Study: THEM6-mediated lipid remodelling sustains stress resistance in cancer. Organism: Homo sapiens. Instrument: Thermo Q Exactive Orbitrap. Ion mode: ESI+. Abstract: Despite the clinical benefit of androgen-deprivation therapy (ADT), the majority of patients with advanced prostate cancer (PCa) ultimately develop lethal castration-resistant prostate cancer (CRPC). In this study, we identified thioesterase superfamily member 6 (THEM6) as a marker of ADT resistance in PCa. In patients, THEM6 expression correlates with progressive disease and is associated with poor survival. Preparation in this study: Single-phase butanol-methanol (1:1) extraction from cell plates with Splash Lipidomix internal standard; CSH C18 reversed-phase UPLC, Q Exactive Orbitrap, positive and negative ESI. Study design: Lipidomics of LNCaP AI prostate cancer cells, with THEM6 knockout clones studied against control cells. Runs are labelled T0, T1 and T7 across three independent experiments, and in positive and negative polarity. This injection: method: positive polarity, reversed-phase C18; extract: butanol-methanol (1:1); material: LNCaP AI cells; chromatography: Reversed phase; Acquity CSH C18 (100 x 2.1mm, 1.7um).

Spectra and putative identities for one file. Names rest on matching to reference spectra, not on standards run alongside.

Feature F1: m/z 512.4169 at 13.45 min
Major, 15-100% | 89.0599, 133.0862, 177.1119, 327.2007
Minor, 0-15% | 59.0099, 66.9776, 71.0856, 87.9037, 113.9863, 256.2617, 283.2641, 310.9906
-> Ion C26H58NO8+, likely [M+NH4]+ of C26H54O8; structure open. Class: Organooxygen compounds. Confidence 0.94.
Ranked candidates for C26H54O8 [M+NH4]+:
Dodecylheptaglycol, CCCCCCCCCCCCOCCOCCOCCOCCOCCOCCOCCO, p=30%
CCCCCCCCCCC(C)OCCOCCOCCOCCOCCOCCOCCO (in silico), p=5%
something else, p=65%
Annotated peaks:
327.2007 C14H31O8+
177.1119 C8H17O4+
133.0862 C6H13O3+
89.0599 C4H9O2+
71.0856 C5H11+

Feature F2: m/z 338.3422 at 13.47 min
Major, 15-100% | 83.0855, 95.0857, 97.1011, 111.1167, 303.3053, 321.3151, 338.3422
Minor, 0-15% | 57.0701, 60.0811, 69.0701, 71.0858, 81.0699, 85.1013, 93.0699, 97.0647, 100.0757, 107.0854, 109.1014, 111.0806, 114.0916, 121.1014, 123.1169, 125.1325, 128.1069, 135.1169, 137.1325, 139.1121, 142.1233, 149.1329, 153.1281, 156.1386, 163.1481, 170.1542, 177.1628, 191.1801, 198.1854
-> Lipid FA 22:1 amide (C22H43NO, [M+H]+), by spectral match.
Annotated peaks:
338.3422 precursor
321.3151 C22H41O+ loss of NH3
303.3053 C22H39+ loss of H2O + NH3
198.1854 C12H24NO+
170.1542 C10H20NO+
163.1481 C12H19+
156.1386 C9H18NO+
153.1281 C10H17O+
149.1329 C11H17+
142.1233 C8H16NO+
139.1121 C9H15O+
137.1325 C10H17+
135.1169 C10H15+
128.1069 C7H14NO+
125.1325 C9H17+
123.1169 C9H15+
121.1014 C9H13+
114.0916 C6H12NO+
111.1167 C8H15+
111.0806 C7H11O+
109.1014 C8H13+
107.0854 C8H11+
100.0757 C5H10NO+
97.1011 C7H13+
97.0647 C6H9O+
95.0857 C7H11+
93.0699 C7H9+
85.1013 C6H13+
83.0855 C6H11+
81.0699 C6H9+
71.0858 C5H11+
69.0701 C5H9+
57.0701 C4H9+

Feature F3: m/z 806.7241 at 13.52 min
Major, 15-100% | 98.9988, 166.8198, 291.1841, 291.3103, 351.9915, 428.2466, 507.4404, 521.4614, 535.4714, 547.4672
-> Ion C50H96NO6+, likely [M+NH4]+ of C50H92O6; structure open. Confidence 0.98.
Annotated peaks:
535.4714 C34H63O4+
507.4404 C32H59O4+
291.1841 C17H25NO3+•

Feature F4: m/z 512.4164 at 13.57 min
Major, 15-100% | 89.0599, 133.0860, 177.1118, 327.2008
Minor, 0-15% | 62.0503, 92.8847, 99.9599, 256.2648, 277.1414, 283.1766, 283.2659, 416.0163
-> Ion C26H58NO8+, likely [M+NH4]+ of C26H54O8; structure open. Class: Organooxygen compounds. Confidence 0.95.
Ranked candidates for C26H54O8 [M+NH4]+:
Dodecylheptaglycol, CCCCCCCCCCCCOCCOCCOCCOCCOCCOCCOCCO, p=30%
CCCCCCCCCCC(C)OCCOCCOCCOCCOCCOCCOCCO (in silico), p=5%
something else, p=65%
Annotated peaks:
327.2008 C14H31O8+
256.2648 C16H34NO+
177.1118 C8H17O4+
133.0860 C6H13O3+
89.0599 C4H9O2+

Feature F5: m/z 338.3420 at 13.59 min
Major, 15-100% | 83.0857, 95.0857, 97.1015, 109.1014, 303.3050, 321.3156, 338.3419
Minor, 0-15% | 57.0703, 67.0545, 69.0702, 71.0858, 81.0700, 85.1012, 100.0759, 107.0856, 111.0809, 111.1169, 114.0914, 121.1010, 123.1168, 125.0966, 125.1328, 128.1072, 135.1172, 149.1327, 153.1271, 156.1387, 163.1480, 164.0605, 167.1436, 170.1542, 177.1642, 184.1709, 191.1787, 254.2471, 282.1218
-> FA 22:1 amide, C22H43NO, [M+H]+ (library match).
Annotated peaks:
338.3419 precursor
321.3156 C22H41O+ loss of NH3
303.3050 C22H39+ loss of H2O + NH3
177.1642 C13H21+
170.1542 C10H20NO+
167.1436 C11H19O+
163.1480 C12H19+
156.1387 C9H18NO+
153.1271 C10H17O+
149.1327 C11H17+
135.1172 C10H15+
128.1072 C7H14NO+
125.1328 C9H17+
125.0966 C8H13O+
123.1168 C9H15+
121.1010 C9H13+
114.0914 C6H12NO+
111.1169 C8H15+
111.0809 C7H11O+
109.1014 C8H13+
107.0856 C8H11+
100.0759 C5H10NO+
97.1015 C7H13+
95.0857 C7H11+
85.1012 C6H13+
83.0857 C6H11+
81.0700 C6H9+
71.0858 C5H11+
69.0702 C5H9+
67.0545 C5H7+
57.0703 C4H9+

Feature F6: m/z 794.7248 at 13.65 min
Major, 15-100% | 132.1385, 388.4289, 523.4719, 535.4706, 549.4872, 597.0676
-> Composition C49H96NO6+; not identified further. Class: Glycerolipids. Confidence 1.00.
Annotated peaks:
549.4872 C35H65O4+
523.4719 C33H63O4+

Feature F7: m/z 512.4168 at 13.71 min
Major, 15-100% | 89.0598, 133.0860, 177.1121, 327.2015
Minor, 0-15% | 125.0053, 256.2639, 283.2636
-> Ion C26H58NO8+, likely [M+NH4]+ of C26H54O8; structure open. Class: Organooxygen compounds. Confidence 0.95.
Ranked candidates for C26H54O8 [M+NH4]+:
Dodecylheptaglycol, CCCCCCCCCCCCOCCOCCOCCOCCOCCOCCOCCO, p=30%
CCCCCCCCCCC(C)OCCOCCOCCOCCOCCOCCOCCO (in silico), p=5%
something else, p=65%
Annotated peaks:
327.2015 C14H31O8+
256.2639 C16H34NO+
177.1121 C8H17O4+
133.0860 C6H13O3+
89.0598 C4H9O2+

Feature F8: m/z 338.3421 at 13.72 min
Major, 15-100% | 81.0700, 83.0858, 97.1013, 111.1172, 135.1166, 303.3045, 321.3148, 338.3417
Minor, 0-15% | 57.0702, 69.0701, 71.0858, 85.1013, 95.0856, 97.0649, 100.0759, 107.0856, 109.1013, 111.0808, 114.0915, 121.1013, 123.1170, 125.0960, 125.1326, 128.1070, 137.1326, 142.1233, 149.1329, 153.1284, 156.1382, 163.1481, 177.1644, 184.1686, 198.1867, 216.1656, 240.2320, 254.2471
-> C22H43NO, seen as [M+H]+: FA 22:1 amide.
Annotated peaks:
338.3417 precursor
321.3148 C22H41O+ loss of NH3
303.3045 C22H39+ loss of H2O + NH3
240.2320 C15H30NO+ loss of C7H14
177.1644 C13H21+
163.1481 C12H19+
156.1382 C9H18NO+
149.1329 C11H17+
142.1233 C8H16NO+
137.1326 C10H17+
135.1166 C10H15+
128.1070 C7H14NO+
125.1326 C9H17+
125.0960 C8H13O+
123.1170 C9H15+
121.1013 C9H13+
114.0915 C6H12NO+
111.1172 C8H15+
111.0808 C7H11O+
109.1013 C8H13+
107.0856 C8H11+
100.0759 C5H10NO+
97.1013 C7H13+
97.0649 C6H9O+
95.0856 C7H11+
85.1013 C6H13+
83.0858 C6H11+
81.0700 C6H9+
71.0858 C5H11+
69.0701 C5H9+
57.0702 C4H9+
